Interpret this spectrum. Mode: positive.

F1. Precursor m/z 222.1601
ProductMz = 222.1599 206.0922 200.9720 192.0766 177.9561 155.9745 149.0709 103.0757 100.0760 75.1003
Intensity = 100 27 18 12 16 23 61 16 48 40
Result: Ion C12H20N3O+, likely [M+H]+ of C12H19N3O; structure open. Likely class: Benzene and substituted derivatives. Estimated probability 0.94. Observed at 83 s.
Peak formulas, by exact mass: 100.0760 = C5H10NO+; 149.0709 = C8H9N2O+ loss of C4H11N; 222.1599 = C12H20N3O+ precursor
Structure candidates for C12H19N3O [M+H]+, most likely first: 3-(5-amino-2-methylphenyl)-1,1-diethylurea, CCN(CC)C(=O)Nc1cc(N)ccc1C (6%); 3-(3-amino-4-methylphenyl)-1,1-diethylurea, CCN(CC)C(=O)Nc1ccc(C)c(N)c1 (6%); other (88%)

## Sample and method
Sample origin: Homo sapiens
Mass spectrometer: Q Exactive
Study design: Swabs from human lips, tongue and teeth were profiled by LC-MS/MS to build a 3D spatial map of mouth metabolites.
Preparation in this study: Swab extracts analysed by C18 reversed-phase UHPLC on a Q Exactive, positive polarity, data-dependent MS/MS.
Material: mouth swab
Method: C18 RP-UHPLC, Q Exactive, positive mode
Title: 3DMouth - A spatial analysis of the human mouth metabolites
